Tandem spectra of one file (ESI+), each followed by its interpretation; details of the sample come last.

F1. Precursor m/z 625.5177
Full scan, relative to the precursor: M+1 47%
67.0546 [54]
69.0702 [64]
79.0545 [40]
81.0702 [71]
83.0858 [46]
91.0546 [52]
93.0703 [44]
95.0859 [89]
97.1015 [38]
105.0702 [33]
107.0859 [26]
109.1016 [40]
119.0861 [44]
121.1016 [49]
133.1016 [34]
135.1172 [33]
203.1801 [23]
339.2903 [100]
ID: The ion is C41H69O4+. Likely class: Glycerolipids. Eluted at 480 s. Collision energy 27.5.

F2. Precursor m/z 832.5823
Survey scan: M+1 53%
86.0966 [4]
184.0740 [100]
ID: [M+H]+ of PC 40:7, C48H82NO8P (rule-based lipid annotation). Eluted at 504 s. Collision energy 27.5.

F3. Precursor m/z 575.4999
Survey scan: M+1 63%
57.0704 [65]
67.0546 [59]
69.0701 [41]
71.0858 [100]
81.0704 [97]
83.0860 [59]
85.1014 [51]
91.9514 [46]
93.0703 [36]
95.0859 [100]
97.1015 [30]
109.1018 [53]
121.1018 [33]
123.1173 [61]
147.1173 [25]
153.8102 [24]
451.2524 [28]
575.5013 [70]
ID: Likely formula C37H68O5 ([M+H-H2O]+, ion C37H67O4+). Likely class: Glycerolipids. Eluted at 511 s. Collision energy 27.5.

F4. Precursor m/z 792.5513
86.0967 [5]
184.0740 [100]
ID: Best ion formula, uncertain: C45H79NO8P+. Eluted at 519 s. Collision energy 27.5.

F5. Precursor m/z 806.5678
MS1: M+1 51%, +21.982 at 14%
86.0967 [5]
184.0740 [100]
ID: Lipid PC 38:6 (C46H80NO8P, [M+H]+); chains and positions are not fixed. Eluted at 502 s. Collision energy 27.5.

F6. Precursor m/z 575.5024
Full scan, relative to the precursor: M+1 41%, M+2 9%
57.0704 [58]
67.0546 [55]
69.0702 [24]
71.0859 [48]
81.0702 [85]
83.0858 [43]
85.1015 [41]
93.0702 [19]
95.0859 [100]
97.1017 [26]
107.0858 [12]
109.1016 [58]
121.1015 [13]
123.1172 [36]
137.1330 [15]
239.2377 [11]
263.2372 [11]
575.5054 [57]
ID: Likely formula C37H68O5 ([M+H-H2O]+, ion C37H67O4+). Likely class: Glycerolipids. Eluted at 486 s. Collision energy 27.5.

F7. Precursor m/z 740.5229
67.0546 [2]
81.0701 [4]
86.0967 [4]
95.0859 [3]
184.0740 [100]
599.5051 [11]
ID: The ion is C41H75NO8P+. Likely class: Glycerophospholipids. Eluted at 499 s. Collision energy 27.5.

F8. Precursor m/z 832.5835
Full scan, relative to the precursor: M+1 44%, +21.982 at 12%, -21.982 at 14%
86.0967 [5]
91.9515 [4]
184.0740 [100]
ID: Level 3: PC 40:7 | C48H82NO8P | [M+H]+. Eluted at 481 s. Collision energy 27.5.

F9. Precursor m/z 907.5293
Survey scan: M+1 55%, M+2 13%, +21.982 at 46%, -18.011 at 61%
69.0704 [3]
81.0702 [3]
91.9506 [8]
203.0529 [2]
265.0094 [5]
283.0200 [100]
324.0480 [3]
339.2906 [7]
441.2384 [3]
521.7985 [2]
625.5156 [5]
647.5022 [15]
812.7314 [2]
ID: Likely formula C47H81O13P ([M+Na]+, ion C47H81NaO13P+). Likely class: Glycerophospholipids. Eluted at 484 s. Collision energy 27.5.

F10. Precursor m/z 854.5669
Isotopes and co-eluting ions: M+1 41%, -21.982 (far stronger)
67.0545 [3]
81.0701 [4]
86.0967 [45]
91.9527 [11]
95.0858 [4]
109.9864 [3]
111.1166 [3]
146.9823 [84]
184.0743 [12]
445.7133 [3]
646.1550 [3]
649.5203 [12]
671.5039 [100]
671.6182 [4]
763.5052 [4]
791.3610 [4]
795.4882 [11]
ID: Likely formula C48H82NO8P ([M+Na]+, ion C48H82NNaO8P+). Likely class: Glycerophospholipids. Eluted at 508 s. Collision energy 27.5.

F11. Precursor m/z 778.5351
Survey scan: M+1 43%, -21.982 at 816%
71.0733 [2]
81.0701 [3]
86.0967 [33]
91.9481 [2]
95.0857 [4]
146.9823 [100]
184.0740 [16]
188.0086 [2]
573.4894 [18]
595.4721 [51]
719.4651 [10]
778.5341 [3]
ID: The ion is C42H78NNaO8P+. Likely class: Glycerophospholipids. Eluted at 484 s. Collision energy 27.5.

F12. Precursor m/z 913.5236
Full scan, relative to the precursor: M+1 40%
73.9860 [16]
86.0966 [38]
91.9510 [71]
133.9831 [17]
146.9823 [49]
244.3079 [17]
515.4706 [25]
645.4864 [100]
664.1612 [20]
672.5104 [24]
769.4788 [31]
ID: Unassigned. Eluted at 521 s. Collision energy 27.5.

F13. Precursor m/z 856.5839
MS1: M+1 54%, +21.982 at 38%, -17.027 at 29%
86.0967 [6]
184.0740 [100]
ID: Level 3: PC 42:9 | C50H82NO8P | [M+H]+. Sum composition; the individual chains are not resolved. Eluted at 496 s. Collision energy 27.5.

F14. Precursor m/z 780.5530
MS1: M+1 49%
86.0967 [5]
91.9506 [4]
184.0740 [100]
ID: Level 3: PC 36:5 | C44H78NO8P | [M+H]+. Only the total of carbons and double bonds is known. Eluted at 508 s. Collision energy 27.5.

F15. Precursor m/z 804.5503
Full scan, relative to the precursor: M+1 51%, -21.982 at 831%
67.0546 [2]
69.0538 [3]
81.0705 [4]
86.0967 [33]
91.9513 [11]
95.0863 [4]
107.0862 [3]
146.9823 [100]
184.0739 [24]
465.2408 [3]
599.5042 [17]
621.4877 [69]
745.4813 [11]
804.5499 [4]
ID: Likely formula C44H80NO8P ([M+Na]+, ion C44H80NNaO8P+). Likely class: Glycerophospholipids. Eluted at 502 s. Collision energy 27.5.

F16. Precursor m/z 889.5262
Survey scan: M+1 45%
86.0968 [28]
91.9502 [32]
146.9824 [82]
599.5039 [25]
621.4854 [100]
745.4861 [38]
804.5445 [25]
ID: Unassigned. Eluted at 484 s. Collision energy 27.5.

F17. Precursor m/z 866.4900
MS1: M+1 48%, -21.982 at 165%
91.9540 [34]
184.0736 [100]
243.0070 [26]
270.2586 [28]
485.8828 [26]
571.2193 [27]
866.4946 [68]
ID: No annotation. Eluted at 500 s. Collision energy 27.5.

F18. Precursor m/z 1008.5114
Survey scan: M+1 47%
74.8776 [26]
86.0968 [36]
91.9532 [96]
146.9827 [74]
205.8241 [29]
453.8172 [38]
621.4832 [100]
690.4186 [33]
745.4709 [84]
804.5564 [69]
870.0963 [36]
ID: Unassigned. Eluted at 489 s. Collision energy 27.5.

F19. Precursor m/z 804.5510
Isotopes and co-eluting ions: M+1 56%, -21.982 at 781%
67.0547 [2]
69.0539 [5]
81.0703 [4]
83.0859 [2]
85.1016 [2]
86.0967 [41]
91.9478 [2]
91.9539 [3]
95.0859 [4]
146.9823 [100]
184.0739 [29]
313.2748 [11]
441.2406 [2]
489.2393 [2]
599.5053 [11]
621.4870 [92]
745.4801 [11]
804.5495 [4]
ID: Likely formula C44H80NO8P ([M+Na]+, ion C44H80NNaO8P+). Likely class: Glycerophospholipids. Eluted at 524 s. Collision energy 27.5.

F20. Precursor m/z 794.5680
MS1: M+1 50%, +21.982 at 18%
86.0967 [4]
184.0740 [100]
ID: Likely formula C45H80NO8P ([M+H]+, ion C45H81NO8P+). Likely class: Glycerophospholipids. Eluted at 493 s. Collision energy 27.5.

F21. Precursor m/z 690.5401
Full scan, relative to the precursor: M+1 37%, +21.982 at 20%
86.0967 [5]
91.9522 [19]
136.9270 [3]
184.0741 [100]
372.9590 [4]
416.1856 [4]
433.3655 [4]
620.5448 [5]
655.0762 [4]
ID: ether phosphatidylcholine; PC O-30:1; C38H76NO7P; [M+H]+. Eluted at 497 s. Collision energy 27.5.

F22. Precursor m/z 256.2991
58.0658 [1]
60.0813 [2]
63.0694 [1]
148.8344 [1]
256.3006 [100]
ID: The ion is C17H38N+. Likely class: Organonitrogen compounds. Eluted at 497 s. Collision energy 27.5.

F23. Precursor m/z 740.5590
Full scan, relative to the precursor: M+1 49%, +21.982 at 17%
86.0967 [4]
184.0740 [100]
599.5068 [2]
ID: [M+H]+ of PC O-34:4, C42H78NO7P (rule-based lipid annotation). Eluted at 493 s. Collision energy 27.5.

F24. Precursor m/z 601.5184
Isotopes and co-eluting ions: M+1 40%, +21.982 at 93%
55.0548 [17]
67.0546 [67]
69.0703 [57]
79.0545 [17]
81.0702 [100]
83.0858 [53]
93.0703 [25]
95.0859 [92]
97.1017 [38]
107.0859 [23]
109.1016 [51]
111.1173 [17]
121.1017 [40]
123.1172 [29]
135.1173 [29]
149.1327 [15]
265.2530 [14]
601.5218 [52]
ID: Likely formula C39H70O5 ([M+H-H2O]+, ion C39H69O4+). Likely class: Glycerolipids. Eluted at 493 s. Collision energy 27.5.

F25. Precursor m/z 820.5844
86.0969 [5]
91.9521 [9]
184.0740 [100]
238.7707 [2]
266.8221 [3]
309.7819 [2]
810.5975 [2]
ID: The ion is C47H83NO8P+. Likely class: Glycerophospholipids. Eluted at 506 s. Collision energy 27.5.

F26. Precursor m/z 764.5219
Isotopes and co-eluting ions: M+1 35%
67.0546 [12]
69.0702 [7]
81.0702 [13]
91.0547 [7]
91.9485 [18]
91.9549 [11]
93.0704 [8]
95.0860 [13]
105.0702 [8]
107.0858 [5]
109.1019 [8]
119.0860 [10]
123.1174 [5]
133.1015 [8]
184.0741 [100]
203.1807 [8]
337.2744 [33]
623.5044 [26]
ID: The ion is C43H75NO8P+. Likely class: Glycerophospholipids. Eluted at 484 s. Collision energy 27.5.

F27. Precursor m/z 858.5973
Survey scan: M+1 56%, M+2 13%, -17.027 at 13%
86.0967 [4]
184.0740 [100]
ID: [M+H]+ of PC 42:8, C50H84NO8P (rule-based lipid annotation). Sum composition; the individual chains are not resolved. Eluted at 518 s. Collision energy 27.5.

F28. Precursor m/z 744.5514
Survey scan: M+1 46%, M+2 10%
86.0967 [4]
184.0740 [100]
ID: Likely formula C41H78NO8P ([M+H]+, ion C41H79NO8P+). Likely class: Glycerophospholipids. Eluted at 511 s. Collision energy 27.5.

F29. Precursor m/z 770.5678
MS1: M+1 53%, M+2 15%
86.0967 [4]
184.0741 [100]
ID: The ion is C43H81NO8P+. Likely class: Glycerophospholipids. Eluted at 510 s. Collision energy 27.5.

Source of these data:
Acquired on: Thermo Q Exactive Orbitrap
Run type: pooled QC
Sample: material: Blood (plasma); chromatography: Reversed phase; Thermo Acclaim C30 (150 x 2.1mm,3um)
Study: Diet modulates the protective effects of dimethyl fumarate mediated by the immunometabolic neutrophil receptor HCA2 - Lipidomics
